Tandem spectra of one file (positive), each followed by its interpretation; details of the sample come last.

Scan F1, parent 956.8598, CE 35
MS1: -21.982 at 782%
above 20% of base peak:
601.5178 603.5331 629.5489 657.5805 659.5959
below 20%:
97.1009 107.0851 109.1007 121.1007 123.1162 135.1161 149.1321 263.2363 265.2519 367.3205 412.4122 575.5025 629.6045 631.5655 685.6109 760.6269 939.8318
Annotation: Ion C61H114NO6+, likely [M+NH4]+ of C61H110O6; structure open. Likely class: Glycerolipids. Estimated probability 0.98. It comes off at 13.4 min.
Peak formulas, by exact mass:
- 939.8318 C61H111O6+ (loss of NH3)
- 685.6109 C45H81O4+
- 659.5959 C43H79O4+
- 657.5805 C43H77O4+
- 631.5655 C41H75O4+
- 629.5489 C41H73O4+
- 603.5331 C39H71O4+
- 601.5178 C39H69O4+
- 575.5025 C37H67O4+
- 265.2519 C18H33O+
- 263.2363 C18H31O+
- 135.1161 C10H15+
- 121.1007 C9H13+
- 109.1007 C8H13+
- 107.0851 C8H11+

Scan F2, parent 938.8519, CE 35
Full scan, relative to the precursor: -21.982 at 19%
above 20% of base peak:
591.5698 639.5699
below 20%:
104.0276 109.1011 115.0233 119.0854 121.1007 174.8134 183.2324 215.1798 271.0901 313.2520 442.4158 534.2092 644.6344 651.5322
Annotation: Tentative composition C61H112NO5+. It comes off at 13.5 min.
Peak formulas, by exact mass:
- 644.6344 C43H82NO2+
- 639.5699 C43H75O3+
- 591.5698 C39H75O3+
- 313.2520 C22H33O+
- 121.1007 C9H13+
- 119.0854 C9H11+

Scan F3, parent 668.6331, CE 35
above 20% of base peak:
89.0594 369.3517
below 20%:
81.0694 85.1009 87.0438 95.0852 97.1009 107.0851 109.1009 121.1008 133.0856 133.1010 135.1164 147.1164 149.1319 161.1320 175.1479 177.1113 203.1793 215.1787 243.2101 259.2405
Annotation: Tentative: CE 18:1 (C45H78O2, [M+NH4]+). (cholesteryl ester). It comes off at 13.5 min.
Peak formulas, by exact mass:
- 369.3517 C27H45+
- 259.2405 C19H31+
- 243.2101 C18H27+
- 215.1787 C16H23+
- 203.1793 C15H23+
- 175.1479 C13H19+
- 161.1320 C12H17+
- 149.1319 C11H17+
- 147.1164 C11H15+
- 135.1164 C10H15+
- 121.1008 C9H13+
- 109.1009 C8H13+
- 107.0851 C8H11+
- 97.1009 C7H13+
- 95.0852 C7H11+
- 85.1009 C6H13+
- 81.0694 C6H9+

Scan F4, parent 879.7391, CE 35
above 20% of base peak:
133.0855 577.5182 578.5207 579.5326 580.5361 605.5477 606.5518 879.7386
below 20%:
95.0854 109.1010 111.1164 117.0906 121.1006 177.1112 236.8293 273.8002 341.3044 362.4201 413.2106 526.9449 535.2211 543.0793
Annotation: Tentative composition C55H100NaO6+. It comes off at 13.5 min.
Peak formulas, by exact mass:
- 879.7386 precursor
- 577.5182 C37H69O4+
- 341.3044 C21H41O3+
- 121.1006 C9H13+
- 117.0906 C6H13O2+
- 111.1164 C8H15+
- 109.1010 C8H13+
- 95.0854 C7H11+

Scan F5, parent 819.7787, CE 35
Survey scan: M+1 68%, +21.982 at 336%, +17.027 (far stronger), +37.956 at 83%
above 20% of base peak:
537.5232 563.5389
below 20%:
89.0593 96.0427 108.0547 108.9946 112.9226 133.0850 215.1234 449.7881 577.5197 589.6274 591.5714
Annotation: Ion C53H103O5+, likely [M+H]+ of C53H102O5; structure open. Likely class: Glycerolipids. Estimated probability 0.93. It comes off at 13.7 min.
Peak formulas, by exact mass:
- 591.5714 C39H75O3+
- 589.6274 C41H81O+
- 563.5389 C37H71O3+
- 537.5232 C35H69O3+

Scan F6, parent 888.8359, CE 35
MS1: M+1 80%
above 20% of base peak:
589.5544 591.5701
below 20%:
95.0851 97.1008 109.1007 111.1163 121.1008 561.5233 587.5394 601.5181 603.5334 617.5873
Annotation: Tentative composition C57H110NO5+. It comes off at 13.7 min.
Peak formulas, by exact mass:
- 603.5334 C39H71O4+
- 591.5701 C39H75O3+
- 589.5544 C39H73O3+
- 97.1008 C7H13+

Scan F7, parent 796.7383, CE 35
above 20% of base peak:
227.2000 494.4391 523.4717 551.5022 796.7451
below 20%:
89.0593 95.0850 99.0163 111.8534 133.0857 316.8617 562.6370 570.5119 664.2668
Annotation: Ion C49H98NO6+, likely [M+NH4]+ of C49H94O6; structure open. Likely class: Glycerolipids. Estimated probability 1.00. It comes off at 13.7 min.
Peak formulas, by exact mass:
- 796.7451 precursor
- 551.5022 C35H67O4+
- 523.4717 C33H63O4+
- 227.2000 C14H27O2+
- 95.0850 C7H11+

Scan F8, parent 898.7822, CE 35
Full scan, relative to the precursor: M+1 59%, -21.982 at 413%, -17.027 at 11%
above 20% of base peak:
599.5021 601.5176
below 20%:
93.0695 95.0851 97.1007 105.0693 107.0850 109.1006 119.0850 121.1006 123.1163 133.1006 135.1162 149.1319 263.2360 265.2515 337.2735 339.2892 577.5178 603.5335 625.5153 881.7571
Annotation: Composition C55H105NNaO6+; not identified further. Another ion of the same compound would help confirm this. Estimated probability 0.98. It comes off at 14.0 min.
Peak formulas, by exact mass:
- 881.7571 C55H102NaO6+ (loss of NH3)
- 603.5335 C39H71O4+
- 601.5176 C39H69O4+
- 577.5178 C37H69O4+
- 339.2892 C21H39O3+
- 263.2360 C18H31O+
- 135.1162 C10H15+
- 121.1006 C9H13+
- 109.1006 C8H13+
- 107.0850 C8H11+
- 95.0851 C7H11+
- 93.0695 C7H9+

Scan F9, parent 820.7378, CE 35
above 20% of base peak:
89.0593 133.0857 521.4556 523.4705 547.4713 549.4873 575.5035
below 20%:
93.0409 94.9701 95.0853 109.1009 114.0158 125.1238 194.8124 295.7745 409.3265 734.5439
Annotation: Ion C51H98NO6+, likely [M+NH4]+ of C51H94O6; structure open. Likely class: Glycerolipids. Estimated probability 0.92. It comes off at 14.0 min.
Peak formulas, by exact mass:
- 575.5035 C37H67O4+
- 549.4873 C35H65O4+
- 547.4713 C35H63O4+
- 523.4705 C33H63O4+
- 521.4556 C33H61O4+
- 109.1009 C8H13+
- 95.0853 C7H11+

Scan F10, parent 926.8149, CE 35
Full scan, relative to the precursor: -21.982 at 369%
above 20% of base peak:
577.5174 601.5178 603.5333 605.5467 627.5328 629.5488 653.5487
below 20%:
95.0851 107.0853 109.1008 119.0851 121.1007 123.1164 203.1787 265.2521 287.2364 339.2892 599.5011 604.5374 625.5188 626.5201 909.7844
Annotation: Tentative composition C59H108NO6+. It comes off at 14.0 min.
Peak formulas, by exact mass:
- 909.7844 C59H105O6+ (loss of NH3)
- 653.5487 C43H73O4+
- 629.5488 C41H73O4+
- 627.5328 C41H71O4+
- 625.5188 C41H69O4+
- 605.5467 C39H73O4+
- 603.5333 C39H71O4+
- 601.5178 C39H69O4+
- 599.5011 C39H67O4+
- 577.5174 C37H69O4+
- 339.2892 C21H39O3+
- 287.2364 C20H31O+
- 265.2521 C18H33O+
- 203.1787 C15H23+
- 123.1164 C9H15+
- 121.1007 C9H13+
- 119.0851 C9H11+
- 109.1008 C8H13+
- 107.0853 C8H11+
- 95.0851 C7H11+

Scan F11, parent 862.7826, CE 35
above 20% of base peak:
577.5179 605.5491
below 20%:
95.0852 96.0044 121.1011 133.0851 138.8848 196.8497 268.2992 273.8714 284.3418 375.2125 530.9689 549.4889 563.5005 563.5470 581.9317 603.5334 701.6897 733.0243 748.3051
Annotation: Ion C54H104NO6+, likely [M+NH4]+ of C54H100O6; structure open. Likely class: Glycerolipids. Estimated probability 1.00. It comes off at 14.0 min.
Peak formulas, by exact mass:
- 605.5491 C39H73O4+
- 603.5334 C39H71O4+
- 577.5179 C37H69O4+
- 563.5005 C36H67O4+
- 268.2992 C18H38N+
- 121.1011 C9H13+
- 95.0852 C7H11+

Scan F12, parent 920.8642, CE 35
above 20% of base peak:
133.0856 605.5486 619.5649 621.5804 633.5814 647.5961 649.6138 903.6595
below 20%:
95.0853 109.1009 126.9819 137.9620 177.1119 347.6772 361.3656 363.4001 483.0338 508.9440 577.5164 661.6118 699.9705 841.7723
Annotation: Tentative composition C58H114NO6+. It comes off at 14.1 min.
Peak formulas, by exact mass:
- 661.6118 C43H81O4+
- 647.5961 C42H79O4+
- 633.5814 C41H77O4+
- 621.5804 C40H77O4+
- 619.5649 C40H75O4+
- 605.5486 C39H73O4+
- 577.5164 C37H69O4+
- 109.1009 C8H13+
- 95.0853 C7H11+

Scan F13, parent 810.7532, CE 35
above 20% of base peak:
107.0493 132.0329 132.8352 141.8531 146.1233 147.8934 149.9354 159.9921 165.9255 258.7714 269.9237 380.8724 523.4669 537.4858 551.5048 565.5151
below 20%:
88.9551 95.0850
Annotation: Level 3: TG 47:0 | C50H96O6 | [M+NH4]+. It comes off at 14.2 min.
Peak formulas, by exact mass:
- 565.5151 C36H69O4+
- 537.4858 C34H65O4+
- 107.0493 C7H7O+
- 95.0850 C7H11+

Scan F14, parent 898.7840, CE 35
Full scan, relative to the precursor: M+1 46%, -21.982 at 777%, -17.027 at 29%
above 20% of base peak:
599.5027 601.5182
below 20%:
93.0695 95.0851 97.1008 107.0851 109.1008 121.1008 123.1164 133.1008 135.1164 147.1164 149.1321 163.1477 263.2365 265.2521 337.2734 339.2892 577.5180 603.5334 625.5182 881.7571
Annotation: Composition C55H105NNaO6+; not identified further. Another ion of the same compound would help confirm this. Estimated probability 0.95. It comes off at 14.5 min.
Peak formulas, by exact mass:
- 881.7571 C55H102NaO6+ (loss of NH3)
- 603.5334 C39H71O4+
- 601.5182 C39H69O4+
- 577.5180 C37H69O4+
- 263.2365 C18H31O+
- 135.1164 C10H15+
- 121.1008 C9H13+
- 109.1008 C8H13+
- 95.0851 C7H11+
- 93.0695 C7H9+

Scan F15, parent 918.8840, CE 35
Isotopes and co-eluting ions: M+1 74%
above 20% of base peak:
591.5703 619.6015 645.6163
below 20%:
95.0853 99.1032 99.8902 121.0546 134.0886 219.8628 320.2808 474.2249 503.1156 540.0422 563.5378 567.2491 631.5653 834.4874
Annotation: Tentative composition C59H116NO5+. It comes off at 14.5 min.
Peak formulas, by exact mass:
- 645.6163 C43H81O3+
- 619.6015 C41H79O3+
- 591.5703 C39H75O3+
- 563.5378 C37H71O3+
- 95.0853 C7H11+

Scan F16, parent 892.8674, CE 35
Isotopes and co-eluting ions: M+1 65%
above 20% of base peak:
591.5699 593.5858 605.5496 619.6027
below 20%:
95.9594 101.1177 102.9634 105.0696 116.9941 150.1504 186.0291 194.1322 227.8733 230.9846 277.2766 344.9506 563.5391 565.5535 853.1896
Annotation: Tentative composition C57H114NO5+. It comes off at 14.6 min.
Peak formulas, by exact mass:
- 619.6027 C41H79O3+
- 593.5858 C39H77O3+
- 591.5699 C39H75O3+
- 565.5535 C37H73O3+
- 563.5391 C37H71O3+

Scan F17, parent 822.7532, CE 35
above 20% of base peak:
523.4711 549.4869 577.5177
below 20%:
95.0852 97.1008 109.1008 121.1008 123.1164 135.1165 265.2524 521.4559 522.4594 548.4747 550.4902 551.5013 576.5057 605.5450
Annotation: Ion C51H100NO6+, likely [M+NH4]+ of C51H96O6; structure open. Likely class: Glycerolipids. Estimated probability 0.97. It comes off at 14.9 min.
Peak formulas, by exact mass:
- 577.5177 C37H69O4+
- 551.5013 C35H67O4+
- 549.4869 C35H65O4+
- 523.4711 C33H63O4+
- 109.1008 C8H13+
- 95.0852 C7H11+

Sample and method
Source: Homo sapiens
Acquired on: Obitrap ID-X Tribrid
Study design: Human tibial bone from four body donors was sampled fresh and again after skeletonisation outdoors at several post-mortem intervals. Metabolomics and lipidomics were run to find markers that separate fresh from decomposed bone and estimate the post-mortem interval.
Clinical group: deceased body donor
Time: 2-10 days (fresh, pre-placement)
Method: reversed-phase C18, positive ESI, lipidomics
Decomposition stage: Fresh
Material: tibial bone
Study: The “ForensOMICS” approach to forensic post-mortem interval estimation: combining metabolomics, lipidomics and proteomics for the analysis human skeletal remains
